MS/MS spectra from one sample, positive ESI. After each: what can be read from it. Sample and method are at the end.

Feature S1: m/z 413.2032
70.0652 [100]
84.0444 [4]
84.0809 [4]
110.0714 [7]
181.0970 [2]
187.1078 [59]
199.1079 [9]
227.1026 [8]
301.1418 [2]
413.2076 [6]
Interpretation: C18H29N4O7+; most likely C18H28N4O7 as [M+H]+. No structure assigned. Class: Polypeptides. Estimated probability 1.00. RT 0.6 min.
Possible structures for C18H28N4O7 [M+H]+ (probability): CC(NC(=O)C1CCCN1C(=O)C(CCC(=O)O)NC(=O)C1CCCN1)C(=O)O (in silico) (0.20) | other (0.80)

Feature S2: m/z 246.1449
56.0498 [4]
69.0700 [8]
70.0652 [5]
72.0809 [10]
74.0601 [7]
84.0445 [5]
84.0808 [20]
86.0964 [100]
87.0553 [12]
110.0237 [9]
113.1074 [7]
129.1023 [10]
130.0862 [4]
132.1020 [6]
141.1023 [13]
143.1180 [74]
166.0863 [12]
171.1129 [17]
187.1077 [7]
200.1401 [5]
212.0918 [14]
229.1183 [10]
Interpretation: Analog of aspartylleucine (CC(C)CC(NC(=O)C(N)CC(=O)O)C(=O)O); mass difference -0.9840, +HN -O. Formula C10H19N3O4, [M+H]+. The scaffold is a hypothesis. RT 0.8 min.

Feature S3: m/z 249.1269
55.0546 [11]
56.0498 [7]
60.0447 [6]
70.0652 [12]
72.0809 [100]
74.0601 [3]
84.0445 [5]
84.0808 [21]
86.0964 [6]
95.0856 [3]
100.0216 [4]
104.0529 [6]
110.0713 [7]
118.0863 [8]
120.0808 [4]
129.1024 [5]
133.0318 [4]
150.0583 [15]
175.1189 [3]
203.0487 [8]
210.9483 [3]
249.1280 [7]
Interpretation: C10H20N2O3S, [M+H]+: CSCCC(NC(=O)C(N)C(C)C)C(=O)O or an isomer (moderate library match). Class: Organic acids and derivatives / Carboxylic acids and derivatives. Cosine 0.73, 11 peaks. RT 0.8 min.

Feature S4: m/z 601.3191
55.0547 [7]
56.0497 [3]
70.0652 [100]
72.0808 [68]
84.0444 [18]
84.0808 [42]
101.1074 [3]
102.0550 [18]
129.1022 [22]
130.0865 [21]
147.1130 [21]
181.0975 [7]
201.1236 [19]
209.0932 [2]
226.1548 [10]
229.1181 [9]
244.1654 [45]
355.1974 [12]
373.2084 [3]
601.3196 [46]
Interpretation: C26H45N6O10+; most likely C26H44N6O10 as [M+H]+. No structure assigned. Class: Polypeptides. Estimated probability 0.99. RT 0.9 min.
Possible structures for C26H44N6O10 [M+H]+ (probability): CC(C)C(N)C(=O)NC(CCC(=O)O)C(=O)NC(CCC(=O)O)C(=O)N1CCCC1C(=O)NC(CCCCN)C(=O)O (in silico) (0.22) | other (0.78)

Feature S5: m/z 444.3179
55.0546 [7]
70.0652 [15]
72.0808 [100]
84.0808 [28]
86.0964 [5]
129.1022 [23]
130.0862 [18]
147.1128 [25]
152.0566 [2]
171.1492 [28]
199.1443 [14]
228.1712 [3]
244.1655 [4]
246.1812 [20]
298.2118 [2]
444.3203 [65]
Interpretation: C21H42N5O5+; most likely C21H41N5O5 as [M+H]+. No structure assigned. Class: Polypeptides. Estimated probability 0.97. RT 1.0 min.
Possible structures for C21H41N5O5 [M+H]+ (probability): CC(C)C(N)C(=O)NC(C(=O)NC(C(=O)NC(CCCCN)C(=O)O)C(C)C)C(C)C (in silico) (0.16) | other (0.84)

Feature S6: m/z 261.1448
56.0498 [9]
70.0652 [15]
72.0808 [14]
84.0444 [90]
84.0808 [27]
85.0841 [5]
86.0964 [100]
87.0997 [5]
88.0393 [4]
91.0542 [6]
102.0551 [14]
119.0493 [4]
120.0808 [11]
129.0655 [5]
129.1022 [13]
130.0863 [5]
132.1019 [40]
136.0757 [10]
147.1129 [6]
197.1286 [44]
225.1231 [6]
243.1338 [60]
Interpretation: C11H21N2O5+; most likely C11H20N2O5 as [M+H]+. No structure assigned. Class: Carboxylic acids and derivatives. Estimated probability 0.98. RT 1.1 min.
Possible structures for C11H20N2O5 [M+H]+ (probability): Glu-Leu, CC(C)CC(NC(=O)C(N)CCC(=O)O)C(=O)O (0.19) | glutamylisoleucine, CCC(C)C(NC(=O)C(N)CCC(=O)O)C(=O)O (0.10) | other (0.71)

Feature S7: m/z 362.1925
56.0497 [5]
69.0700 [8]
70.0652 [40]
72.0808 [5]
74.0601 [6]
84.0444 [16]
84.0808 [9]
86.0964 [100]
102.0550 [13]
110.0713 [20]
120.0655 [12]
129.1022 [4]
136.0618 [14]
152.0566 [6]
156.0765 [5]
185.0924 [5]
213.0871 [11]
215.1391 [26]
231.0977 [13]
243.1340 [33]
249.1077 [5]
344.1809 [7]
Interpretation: C15H28N3O7+; most likely C15H27N3O7 as [M+H]+. No structure assigned. Class: Polypeptides. Estimated probability 1.00. RT 1.1 min.
Possible structures for C15H27N3O7 [M+H]+ (probability): Ile-Glu-Thr, CCC(C)C(N)C(=O)NC(CCC(=O)O)C(=O)NC(C(=O)O)C(C)O (0.42) | Leu-Glu-Thr, CC(C)CC(N)C(=O)NC(CCC(=O)O)C(=O)NC(C(=O)O)C(C)O (0.07) | other (0.51)

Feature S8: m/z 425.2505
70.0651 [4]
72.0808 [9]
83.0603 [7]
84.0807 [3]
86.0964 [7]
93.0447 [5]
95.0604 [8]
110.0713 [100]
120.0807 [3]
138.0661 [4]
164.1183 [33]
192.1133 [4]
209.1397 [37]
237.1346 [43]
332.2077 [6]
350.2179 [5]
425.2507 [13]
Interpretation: C19H33N6O5+; most likely C19H32N6O5 as [M+H]+. No structure assigned. Class: Polypeptides. Estimated probability 1.00. RT 1.1 min.
Possible structures for C19H32N6O5 [M+H]+ (probability): CC(C)CC(NC(=O)C(NC(=O)C(N)Cc1cnc[nH]1)C(C)C)C(=O)NCC(=O)O (in silico) (0.14) | CCC(C)C(NC(=O)C(NC(=O)C(N)Cc1cnc[nH]1)C(C)C)C(=O)NCC(=O)O (in silico) (0.05) | other (0.81)

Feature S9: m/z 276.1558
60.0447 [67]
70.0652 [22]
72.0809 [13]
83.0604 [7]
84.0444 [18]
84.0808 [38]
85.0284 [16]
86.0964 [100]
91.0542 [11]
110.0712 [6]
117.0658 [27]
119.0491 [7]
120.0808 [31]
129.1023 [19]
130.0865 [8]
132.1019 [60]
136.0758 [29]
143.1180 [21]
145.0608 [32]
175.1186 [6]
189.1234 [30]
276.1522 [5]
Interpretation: C11H22N3O5+; most likely C11H21N3O5 as [M+H]+. No structure assigned. Class: Carboxylic acids and derivatives. Estimated probability 1.00. RT 1.2 min.
Possible structures for C11H21N3O5 [M+H]+ (probability): Ser-Gly-Ile, CCC(C)C(NC(=O)CNC(=O)C(N)CO)C(=O)O (0.14) | Ser-Gly-Leu, CC(C)CC(NC(=O)CNC(=O)C(N)CO)C(=O)O (0.12) | other (0.74)

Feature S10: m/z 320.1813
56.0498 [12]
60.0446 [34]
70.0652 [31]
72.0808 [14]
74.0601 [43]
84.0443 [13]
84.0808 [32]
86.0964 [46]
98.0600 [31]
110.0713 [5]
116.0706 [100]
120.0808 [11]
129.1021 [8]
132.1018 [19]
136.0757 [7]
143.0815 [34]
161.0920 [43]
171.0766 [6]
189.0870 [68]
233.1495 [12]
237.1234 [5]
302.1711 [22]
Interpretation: C13H26N3O6+; most likely C13H25N3O6 as [M+H]+. No structure assigned. Class: Carboxylic acids and derivatives. Estimated probability 0.99. RT 1.3 min.
Possible structures for C13H25N3O6 [M+H]+ (probability): Ser-Thr-Ile, CCC(C)C(NC(=O)C(NC(=O)C(N)CO)C(C)O)C(=O)O (0.11) | Ser-Thr-Leu, CC(C)CC(NC(=O)C(NC(=O)C(N)CO)C(C)O)C(=O)O (0.09) | other (0.80)

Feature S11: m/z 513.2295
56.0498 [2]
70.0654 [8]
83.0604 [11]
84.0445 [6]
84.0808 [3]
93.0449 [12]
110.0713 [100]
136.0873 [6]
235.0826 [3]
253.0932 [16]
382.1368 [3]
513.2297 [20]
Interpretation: The ion is C21H33N6O9+. Estimated probability 0.98. RT 1.3 min.

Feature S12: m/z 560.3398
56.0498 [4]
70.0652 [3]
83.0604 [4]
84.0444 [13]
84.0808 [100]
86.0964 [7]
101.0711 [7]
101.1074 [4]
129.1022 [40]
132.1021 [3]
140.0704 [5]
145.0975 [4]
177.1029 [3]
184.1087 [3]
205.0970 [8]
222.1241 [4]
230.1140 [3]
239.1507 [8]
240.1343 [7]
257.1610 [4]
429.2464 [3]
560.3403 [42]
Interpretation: The ion is C24H46N7O8+. Class: Carboxylic acids and derivatives. Estimated probability 0.98. RT 1.4 min.

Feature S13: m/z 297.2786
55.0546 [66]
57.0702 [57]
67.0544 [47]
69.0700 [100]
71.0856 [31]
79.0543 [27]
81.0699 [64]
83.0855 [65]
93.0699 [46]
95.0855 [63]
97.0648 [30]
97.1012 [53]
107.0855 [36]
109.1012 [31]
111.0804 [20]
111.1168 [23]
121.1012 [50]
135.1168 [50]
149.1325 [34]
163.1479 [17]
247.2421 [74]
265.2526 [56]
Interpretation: Ion C19H37O2+; neutral C19H36O2, RDBE 2; structure open. RT 1.4 min.

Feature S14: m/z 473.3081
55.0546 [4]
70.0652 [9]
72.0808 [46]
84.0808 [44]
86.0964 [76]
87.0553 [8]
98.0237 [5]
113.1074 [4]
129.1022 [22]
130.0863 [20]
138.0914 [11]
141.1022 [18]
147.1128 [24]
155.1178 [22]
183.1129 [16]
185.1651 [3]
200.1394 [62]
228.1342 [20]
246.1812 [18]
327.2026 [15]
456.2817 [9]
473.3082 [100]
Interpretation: C21H41N6O6+; most likely C21H40N6O6 as [M+H]+. No structure assigned. Class: Polypeptides. Estimated probability 1.00. RT 1.4 min.
Possible structures for C21H40N6O6 [M+H]+ (probability): CC(C)CC(NC(=O)C(N)CC(N)=O)C(=O)NC(C(=O)NC(CCCCN)C(=O)O)C(C)C (in silico) (0.17) | CCC(C)C(NC(=O)C(N)CC(N)=O)C(=O)NC(C(=O)NC(CCCCN)C(=O)O)C(C)C (in silico) (0.05) | other (0.78)

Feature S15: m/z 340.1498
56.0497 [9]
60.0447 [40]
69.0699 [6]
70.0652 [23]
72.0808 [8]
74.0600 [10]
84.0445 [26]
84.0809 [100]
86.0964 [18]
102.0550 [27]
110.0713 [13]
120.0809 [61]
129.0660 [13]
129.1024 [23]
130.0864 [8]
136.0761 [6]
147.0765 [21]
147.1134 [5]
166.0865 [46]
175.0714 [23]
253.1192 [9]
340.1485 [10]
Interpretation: C15H22N3O6+; most likely C15H21N3O6 as [M+H]+. No structure assigned. Class: Polypeptides. Estimated probability 1.00. RT 1.5 min.
Possible structures for C15H21N3O6 [M+H]+ (probability): Ser-Ser-Phe, NC(CO)C(=O)NC(CO)C(=O)NC(Cc1ccccc1)C(=O)O (0.47) | other (0.53)

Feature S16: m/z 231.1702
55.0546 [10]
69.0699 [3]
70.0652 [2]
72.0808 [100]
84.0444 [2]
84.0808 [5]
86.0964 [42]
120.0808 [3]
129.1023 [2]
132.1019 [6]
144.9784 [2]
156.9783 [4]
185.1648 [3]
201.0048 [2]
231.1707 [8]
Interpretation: C11H23N2O3+; most likely C11H22N2O3 as [M+H]+. No structure assigned. Class: Carboxylic acids and derivatives. Estimated probability 0.98. RT 1.6 min.
Possible structures for C11H22N2O3 [M+H]+ (probability): Valylleucine, CC(C)CC(NC(=O)C(N)C(C)C)C(=O)O (0.08) | ValylIsoleucine, CCC(C)C(NC(=O)C(N)C(C)C)C(=O)O (0.05) | other (0.87)

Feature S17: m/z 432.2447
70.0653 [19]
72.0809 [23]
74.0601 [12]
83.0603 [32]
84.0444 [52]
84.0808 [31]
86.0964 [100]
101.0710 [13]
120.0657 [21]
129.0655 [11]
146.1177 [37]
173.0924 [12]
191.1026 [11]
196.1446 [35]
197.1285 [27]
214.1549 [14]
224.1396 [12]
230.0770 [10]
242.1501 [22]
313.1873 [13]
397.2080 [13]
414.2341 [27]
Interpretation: C18H34N5O7+; most likely C18H33N5O7 as [M+H]+. No structure assigned. Estimated probability 0.96. RT 1.7 min.
Possible structures for C18H33N5O7 [M+H]+ (probability): CC(C)CC(NC(=O)C(N)CCC(N)=O)C(=O)NC(C)C(=O)NC(C(=O)O)C(C)O (in silico) (0.14) | CCC(C)C(NC(=O)C(N)CCC(N)=O)C(=O)NC(C)C(=O)NC(C(=O)O)C(C)O (in silico) (0.04) | other (0.82)

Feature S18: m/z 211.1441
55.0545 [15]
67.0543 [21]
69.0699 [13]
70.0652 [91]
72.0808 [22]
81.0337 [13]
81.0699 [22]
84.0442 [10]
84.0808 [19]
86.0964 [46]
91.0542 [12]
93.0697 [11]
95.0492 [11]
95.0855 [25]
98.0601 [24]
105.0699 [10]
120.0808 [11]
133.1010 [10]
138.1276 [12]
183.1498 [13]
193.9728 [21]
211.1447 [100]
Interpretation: C11H19N2O2+; most likely C11H18N2O2 as [M+H]+. No structure assigned. Class: Carboxylic acids and derivatives. Estimated probability 0.90. RT 1.8 min.
Possible structures for C11H18N2O2 [M+H]+ (probability): Cyclo(proline-leucine), CC(C)CC1NC(=O)C2CCCN2C1=O (0.48) | other (0.52)

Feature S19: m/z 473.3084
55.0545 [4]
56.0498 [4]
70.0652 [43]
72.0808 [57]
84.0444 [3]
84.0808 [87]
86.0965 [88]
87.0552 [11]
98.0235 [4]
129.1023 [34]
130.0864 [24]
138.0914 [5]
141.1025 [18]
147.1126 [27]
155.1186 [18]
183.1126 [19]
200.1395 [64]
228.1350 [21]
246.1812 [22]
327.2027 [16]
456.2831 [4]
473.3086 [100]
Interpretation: C21H41N6O6+; most likely C21H40N6O6 as [M+H]+. No structure assigned. Class: Polypeptides. Estimated probability 1.00. RT 1.8 min.
Possible structures for C21H40N6O6 [M+H]+ (probability): CC(C)CC(NC(=O)C(N)CC(N)=O)C(=O)NC(C(=O)NC(CCCCN)C(=O)O)C(C)C (in silico) (0.17) | CCC(C)C(NC(=O)C(N)CC(N)=O)C(=O)NC(C(=O)NC(CCCCN)C(=O)O)C(C)C (in silico) (0.05) | other (0.78)

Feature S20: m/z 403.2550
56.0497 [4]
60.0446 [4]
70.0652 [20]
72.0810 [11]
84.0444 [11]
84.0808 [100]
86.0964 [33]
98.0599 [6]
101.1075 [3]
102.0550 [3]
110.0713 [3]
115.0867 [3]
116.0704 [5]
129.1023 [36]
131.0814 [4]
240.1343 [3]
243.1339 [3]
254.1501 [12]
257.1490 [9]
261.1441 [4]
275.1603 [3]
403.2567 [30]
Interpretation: Level 4: C18H34N4O6 | [M+H]+. RT 1.8 min.

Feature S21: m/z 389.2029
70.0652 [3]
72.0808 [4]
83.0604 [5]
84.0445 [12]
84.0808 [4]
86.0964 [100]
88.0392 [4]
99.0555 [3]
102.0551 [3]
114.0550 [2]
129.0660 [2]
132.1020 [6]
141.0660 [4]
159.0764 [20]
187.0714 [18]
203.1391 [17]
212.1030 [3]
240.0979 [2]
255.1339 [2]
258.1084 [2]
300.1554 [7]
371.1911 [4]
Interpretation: C16H29N4O7+; most likely C16H28N4O7 as [M+H]+. No structure assigned. Estimated probability 0.93. RT 1.9 min.

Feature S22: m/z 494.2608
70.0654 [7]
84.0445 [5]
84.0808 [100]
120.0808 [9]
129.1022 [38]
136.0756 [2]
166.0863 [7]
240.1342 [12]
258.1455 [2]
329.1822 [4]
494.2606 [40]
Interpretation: C23H36N5O7+; most likely C23H35N5O7 as [M+H]+. No structure assigned. Class: Carboxylic acids and derivatives. Estimated probability 1.00. RT 1.9 min.
Possible structures for C23H35N5O7 [M+H]+ (probability): CC(NC(=O)C(CCC(=O)O)NC(=O)C(N)CCCCN)C(=O)NC(Cc1ccccc1)C(=O)O (in silico) (0.21) | other (0.79)

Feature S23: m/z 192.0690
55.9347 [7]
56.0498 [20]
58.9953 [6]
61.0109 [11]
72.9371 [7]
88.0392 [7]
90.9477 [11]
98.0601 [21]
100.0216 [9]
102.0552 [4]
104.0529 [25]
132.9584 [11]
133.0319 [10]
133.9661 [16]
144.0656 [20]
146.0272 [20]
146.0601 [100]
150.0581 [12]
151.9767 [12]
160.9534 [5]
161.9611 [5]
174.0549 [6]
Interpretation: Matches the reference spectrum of N-acetyl-dl-methionine. Formula C7H13NO3S, ion [M+H]+, structure CSCCC(NC(C)=O)C(=O)O. Compound class: Organic acids and derivatives / Carboxylic acids and derivatives. RT 2.0 min.

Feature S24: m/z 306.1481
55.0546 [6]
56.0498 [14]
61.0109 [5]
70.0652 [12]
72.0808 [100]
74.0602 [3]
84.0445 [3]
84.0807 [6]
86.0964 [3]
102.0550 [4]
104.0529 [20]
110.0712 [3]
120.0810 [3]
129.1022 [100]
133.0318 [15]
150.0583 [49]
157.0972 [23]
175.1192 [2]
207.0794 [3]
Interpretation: C12H24N3O4S+; most likely C12H23N3O4S as [M+H]+. No structure assigned. Class: Carboxylic acids and derivatives. Estimated probability 1.00. RT 2.0 min.
Possible structures for C12H23N3O4S [M+H]+ (probability): Val-Gly-Met, CSCCC(NC(=O)CNC(=O)C(N)C(C)C)C(=O)O (0.23) | Gly-Val-Met, CSCCC(NC(=O)C(NC(=O)CN)C(C)C)C(=O)O (0.10) | other (0.67)

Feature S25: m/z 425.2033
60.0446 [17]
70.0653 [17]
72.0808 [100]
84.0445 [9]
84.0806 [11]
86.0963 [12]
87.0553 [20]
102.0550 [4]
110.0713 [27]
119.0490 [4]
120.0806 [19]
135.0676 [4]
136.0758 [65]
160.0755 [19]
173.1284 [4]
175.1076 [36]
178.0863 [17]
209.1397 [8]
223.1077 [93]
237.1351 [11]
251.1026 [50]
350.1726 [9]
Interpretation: C19H29N4O7+; most likely C19H28N4O7 as [M+H]+. No structure assigned. Class: Polypeptides. Estimated probability 0.98. RT 2.1 min.
Possible structures for C19H28N4O7 [M+H]+ (probability): CC(C)C(NC(=O)C(Cc1ccc(O)cc1)NC(=O)C(N)CO)C(=O)NCC(=O)O (in silico) (0.20) | other (0.80)

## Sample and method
Organism or sample type: Mus musculus
Acquired on: Q Exactive
Material: cecum tissue
Health: Chagas disease
Method: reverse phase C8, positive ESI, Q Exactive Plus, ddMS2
Time: 89 days post infection
Treatment: Trypanosoma cruzi infection
Title: Mice GIMap Large-Intestine Positive
